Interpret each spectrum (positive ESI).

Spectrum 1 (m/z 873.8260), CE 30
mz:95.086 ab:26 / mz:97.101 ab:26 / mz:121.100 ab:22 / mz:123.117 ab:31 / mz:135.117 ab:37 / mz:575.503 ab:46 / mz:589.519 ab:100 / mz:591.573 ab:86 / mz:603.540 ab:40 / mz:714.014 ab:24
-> Ion C57H109O5+, likely [M+H]+ of C57H108O5; structure open. Likely class: Glycerolipids. Eluted at 21.6 min.
Assigned peaks: 95.086: C7H11+; 97.101: C7H13+; 121.100: C9H13+; 123.117: C9H15+; 135.117: C10H15+; 575.503: C37H67O4+; 589.519: C38H69O4+

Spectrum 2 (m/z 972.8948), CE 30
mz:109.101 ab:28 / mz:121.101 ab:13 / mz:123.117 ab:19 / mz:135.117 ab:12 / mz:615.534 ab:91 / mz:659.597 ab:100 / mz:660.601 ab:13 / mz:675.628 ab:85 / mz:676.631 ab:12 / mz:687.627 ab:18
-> Lipid: TG 59:3 (C62H114O6, [M+NH4]+). Eluted at 21.6 min.
Assigned peaks: 109.101: C8H13+; 121.101: C9H13+; 123.117: C9H15+; 135.117: C10H15+; 615.534: C40H71O4+; 659.597: C43H79O4+; 675.628: C44H83O4+; 687.627: C45H83O4+

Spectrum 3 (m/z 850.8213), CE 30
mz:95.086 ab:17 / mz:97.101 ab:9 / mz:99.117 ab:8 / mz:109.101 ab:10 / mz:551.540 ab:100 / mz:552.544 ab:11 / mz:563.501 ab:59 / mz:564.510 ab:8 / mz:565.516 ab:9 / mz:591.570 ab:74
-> Ion formula probably C54H108NO5+. Eluted at 21.5 min.
Assigned peaks: 95.086: C7H11+; 97.101: C7H13+; 99.117: C7H15+; 109.101: C8H13+; 551.540: C36H71O3+; 591.570: C39H75O3+

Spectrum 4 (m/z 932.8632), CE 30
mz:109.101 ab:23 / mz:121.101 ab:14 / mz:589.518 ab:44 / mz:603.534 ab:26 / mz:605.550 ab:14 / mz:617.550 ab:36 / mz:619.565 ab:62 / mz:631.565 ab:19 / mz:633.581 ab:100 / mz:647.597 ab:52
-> Level 3: TG 56:2 | C59H110O6 | [M+NH4]+. Eluted at 21.5 min.
Assigned peaks: 109.101: C8H13+; 121.101: C9H13+; 589.518: C38H69O4+; 603.534: C39H71O4+; 605.550: C39H73O4+; 617.550: C40H73O4+; 619.565: C40H75O4+; 631.565: C41H75O4+; 633.581: C41H77O4+; 647.597: C42H79O4+

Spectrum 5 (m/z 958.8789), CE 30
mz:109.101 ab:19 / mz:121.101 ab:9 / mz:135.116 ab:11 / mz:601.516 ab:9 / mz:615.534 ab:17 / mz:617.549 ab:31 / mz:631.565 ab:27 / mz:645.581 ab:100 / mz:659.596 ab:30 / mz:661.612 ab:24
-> [M+NH4]+ of TG 58:3, C61H112O6 (rule-based lipid annotation). Only the total of carbons and double bonds is known. Eluted at 21.6 min.
Assigned peaks: 109.101: C8H13+; 121.101: C9H13+; 135.116: C10H15+; 601.516: C39H69O4+; 615.534: C40H71O4+; 617.549: C40H73O4+; 631.565: C41H75O4+; 645.581: C42H77O4+; 659.596: C43H79O4+; 661.612: C43H81O4+

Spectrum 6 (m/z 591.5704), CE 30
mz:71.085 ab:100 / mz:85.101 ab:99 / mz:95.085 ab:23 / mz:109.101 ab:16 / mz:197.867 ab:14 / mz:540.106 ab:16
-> Formula only (level 4): ion C39H75O3+; adduct uncertain. Co-elutes with scan 1, which gives this ion as a fragment: possibly formed in the source. Eluted at 21.6 min.
Assigned peaks: 71.085: C5H11+; 85.101: C6H13+; 95.085: C7H11+; 109.101: C8H13+

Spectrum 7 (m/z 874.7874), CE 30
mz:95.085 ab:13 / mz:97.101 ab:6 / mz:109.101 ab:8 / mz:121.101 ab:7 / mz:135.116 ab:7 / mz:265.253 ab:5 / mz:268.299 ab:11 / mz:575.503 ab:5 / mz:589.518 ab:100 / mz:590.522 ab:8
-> Ion formula probably C55H104NO6+. Eluted at 21.5 min.
Assigned peaks: 95.085: C7H11+; 97.101: C7H13+; 109.101: C8H13+; 121.101: C9H13+; 135.116: C10H15+; 265.253: C18H33O+; 268.299: C18H38N+; 575.503: C37H67O4+; 589.518: C38H69O4+

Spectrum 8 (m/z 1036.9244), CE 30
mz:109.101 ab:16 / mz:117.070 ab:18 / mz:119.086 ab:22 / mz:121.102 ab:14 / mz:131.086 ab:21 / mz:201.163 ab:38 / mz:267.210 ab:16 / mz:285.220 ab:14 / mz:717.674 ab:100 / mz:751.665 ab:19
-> Ion formula C65H123NNaO6+; adduct and structure open. This ion alone may not settle the call. Eluted at 21.6 min.
Assigned peaks: 109.101: C8H13+; 117.070: C9H9+; 119.086: C9H11+; 121.102: C9H13+; 131.086: C10H11+; 201.163: C15H21+; 267.210: C20H27+; 285.220: C20H29O+; 717.674: C47H89O4+

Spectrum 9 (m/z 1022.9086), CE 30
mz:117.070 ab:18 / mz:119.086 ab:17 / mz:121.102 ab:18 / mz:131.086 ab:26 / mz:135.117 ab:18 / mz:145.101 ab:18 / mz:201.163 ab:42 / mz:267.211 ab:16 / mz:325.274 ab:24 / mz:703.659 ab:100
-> Ion formula probably C66H120NO6+. Eluted at 21.6 min.
Assigned peaks: 117.070: C9H9+; 119.086: C9H11+; 121.102: C9H13+; 131.086: C10H11+; 135.117: C10H15+; 145.101: C11H13+; 201.163: C15H21+; 267.211: C20H27+; 703.659: C46H87O4+

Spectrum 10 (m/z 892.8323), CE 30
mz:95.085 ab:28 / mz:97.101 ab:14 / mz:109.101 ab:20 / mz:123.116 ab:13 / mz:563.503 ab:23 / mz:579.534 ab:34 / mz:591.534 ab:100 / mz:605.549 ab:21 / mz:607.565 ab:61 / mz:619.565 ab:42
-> triacylglycerol; TG 53:1; C56H106O6; [M+NH4]+. Sum composition; the individual chains are not resolved. Eluted at 21.5 min.
Assigned peaks: 95.085: C7H11+; 97.101: C7H13+; 109.101: C8H13+; 123.116: C9H15+; 563.503: C36H67O4+; 579.534: C37H71O4+; 591.534: C38H71O4+; 605.549: C39H73O4+; 607.565: C39H75O4+; 619.565: C40H75O4+

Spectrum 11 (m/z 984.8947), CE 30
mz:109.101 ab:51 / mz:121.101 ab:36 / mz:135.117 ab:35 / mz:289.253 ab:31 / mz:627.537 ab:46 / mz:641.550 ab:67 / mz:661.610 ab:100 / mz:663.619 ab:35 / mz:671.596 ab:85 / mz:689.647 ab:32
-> Level 3: TG 60:4 | C63H114O6 | [M+NH4]+. Eluted at 21.6 min.
Assigned peaks: 109.101: C8H13+; 121.101: C9H13+; 135.117: C10H15+; 641.550: C42H73O4+; 661.610: C43H81O4+; 671.596: C44H79O4+

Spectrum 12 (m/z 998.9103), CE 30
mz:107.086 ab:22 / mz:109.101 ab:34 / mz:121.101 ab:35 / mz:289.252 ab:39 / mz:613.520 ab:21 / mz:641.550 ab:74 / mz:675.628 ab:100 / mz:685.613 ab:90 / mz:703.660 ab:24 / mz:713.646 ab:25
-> triacylglycerol; TG 61:4; C64H116O6; [M+NH4]+. Eluted at 21.7 min.
Assigned peaks: 107.086: C8H11+; 109.101: C8H13+; 121.101: C9H13+; 289.252: C20H33O+; 641.550: C42H73O4+; 675.628: C44H83O4+; 685.613: C45H81O4+; 703.660: C46H87O4+

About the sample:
Organism or sample type: Caenorhabditis elegans
Instrument: Thermo Orbitrap ID-X Tribrid
Study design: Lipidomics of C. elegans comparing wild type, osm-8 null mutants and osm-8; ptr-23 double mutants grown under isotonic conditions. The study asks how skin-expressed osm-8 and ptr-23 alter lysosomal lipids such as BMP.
Genotype: wild type
Medium: NGM plates with OP50, 51 mM NaCl
Time: day 1 adult
Method: positive mode lipidomics, C18
Material: whole worms (day 1 adults)
Project: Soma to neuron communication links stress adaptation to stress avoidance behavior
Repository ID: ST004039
